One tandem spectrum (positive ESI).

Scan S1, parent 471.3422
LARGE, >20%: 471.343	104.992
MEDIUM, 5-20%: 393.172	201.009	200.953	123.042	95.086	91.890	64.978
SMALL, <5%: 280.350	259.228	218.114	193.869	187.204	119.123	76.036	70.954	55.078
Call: Not annotated. Retention time: 7.3 min.

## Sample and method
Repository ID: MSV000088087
